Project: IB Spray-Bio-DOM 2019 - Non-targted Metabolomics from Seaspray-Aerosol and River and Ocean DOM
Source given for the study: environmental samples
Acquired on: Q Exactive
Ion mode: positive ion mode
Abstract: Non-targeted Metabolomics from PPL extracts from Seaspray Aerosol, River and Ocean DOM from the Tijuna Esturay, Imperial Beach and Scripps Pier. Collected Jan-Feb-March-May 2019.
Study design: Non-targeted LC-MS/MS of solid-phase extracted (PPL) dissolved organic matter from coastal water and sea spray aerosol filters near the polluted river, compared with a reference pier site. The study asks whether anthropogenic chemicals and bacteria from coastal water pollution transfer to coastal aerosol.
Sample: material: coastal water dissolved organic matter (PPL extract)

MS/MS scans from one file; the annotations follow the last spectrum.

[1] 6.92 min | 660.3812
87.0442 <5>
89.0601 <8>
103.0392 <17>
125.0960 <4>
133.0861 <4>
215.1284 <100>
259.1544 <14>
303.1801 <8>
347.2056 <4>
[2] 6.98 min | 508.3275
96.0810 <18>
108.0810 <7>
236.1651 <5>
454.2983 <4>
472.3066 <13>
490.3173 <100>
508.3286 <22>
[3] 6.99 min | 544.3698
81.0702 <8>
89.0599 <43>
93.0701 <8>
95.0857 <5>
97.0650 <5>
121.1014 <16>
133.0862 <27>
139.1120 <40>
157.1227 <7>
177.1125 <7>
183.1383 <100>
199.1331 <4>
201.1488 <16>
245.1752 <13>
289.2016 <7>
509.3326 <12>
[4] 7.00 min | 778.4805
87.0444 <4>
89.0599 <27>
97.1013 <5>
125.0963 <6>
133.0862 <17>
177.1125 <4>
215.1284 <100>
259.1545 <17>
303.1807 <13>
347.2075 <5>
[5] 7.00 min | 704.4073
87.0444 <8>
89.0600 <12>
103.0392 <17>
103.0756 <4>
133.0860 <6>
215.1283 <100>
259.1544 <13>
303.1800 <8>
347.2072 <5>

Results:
1 (660.3812): C29H58NO15+; most likely C29H54O15 as [M+NH4]+. No structure assigned.
Candidates for C29H54O15 [M+NH4]+, with the chance of each: O=C(O)CCCCCCCC(=O)OCCOCCOCCOCCOCCOCCOCCOCCOCCOCC(=O)O (in silico) 22% | none of these 78%
Fragment ions: 303.1801 = C15H27O6+ | 259.1544 = C13H23O5+ | 215.1284 = C11H19O4+ | 133.0861 = C6H13O3+ | 125.0960 = C8H13O+ | 103.0392 = C4H7O3+ | 89.0601 = C4H9O2+ | 87.0442 = C4H7O2+
2 (508.3275): Composition C28H46NO7+; not identified further. Estimated probability 1.00.
Fragment ions: 508.3286 = C28H46NO7+ precursor | 490.3173 = C28H44NO6+ (H2O lost) | 472.3066 = C28H42NO5+ (2 H2O lost) | 236.1651 = C14H22NO2+ | 108.0810 = C7H10N+ | 96.0810 = C6H10N+
3 (544.3698): C25H54NO11+; most likely C25H50O11 as [M+NH4]+. No structure assigned. Estimated probability 0.99.
Fragment ions: 509.3326 = C25H49O10+ (H2O + NH3 lost) | 289.2016 = C15H29O5+ | 245.1752 = C13H25O4+ | 201.1488 = C11H21O3+ | 199.1331 = C11H19O3+ | 183.1383 = C11H19O2+ | 177.1125 = C8H17O4+ | 157.1227 = C9H17O2+ | 139.1120 = C9H15O+ | 133.0862 = C6H13O3+ | 121.1014 = C9H13+ | 97.0650 = C6H9O+ | 95.0857 = C7H11+ | 93.0701 = C7H9+ | 89.0599 = C4H9O2+ | 81.0702 = C6H9+
4 (778.4805): C35H72NO17+; most likely C35H68O17 as [M+NH4]+. No structure assigned.
Candidates for C35H68O17 [M+NH4]+, with the chance of each: O=C(O)CCCCCCCC(=O)OCCOCCOCCOCCOCCOCCOCCOCCOCCOCCOCCOCCOCCO (in silico) 22% | none of these 78%
Fragment ions: 347.2075 = C17H31O7+ | 303.1807 = C15H27O6+ | 259.1545 = C13H23O5+ | 215.1284 = C11H19O4+ | 177.1125 = C8H17O4+ | 133.0862 = C6H13O3+ | 125.0963 = C8H13O+ | 97.1013 = C7H13+ | 89.0599 = C4H9O2+ | 87.0444 = C4H7O2+
5 (704.4073): C31H62NO16+; most likely C31H58O16 as [M+NH4]+. No structure assigned. Estimated probability 0.95.
Candidates for C31H58O16 [M+NH4]+, with the chance of each: O=C(O)CCCCCCCC(=O)OCCOCCOCCOCCOCCOCCOCCOCCOCCOCCOCC(=O)O (in silico) 22% | none of these 78%
Fragment ions: 347.2072 = C17H31O7+ | 303.1800 = C15H27O6+ | 259.1544 = C13H23O5+ | 215.1283 = C11H19O4+ | 133.0860 = C6H13O3+ | 103.0756 = C5H11O2+ | 103.0392 = C4H7O3+ | 89.0600 = C4H9O2+ | 87.0444 = C4H7O2+
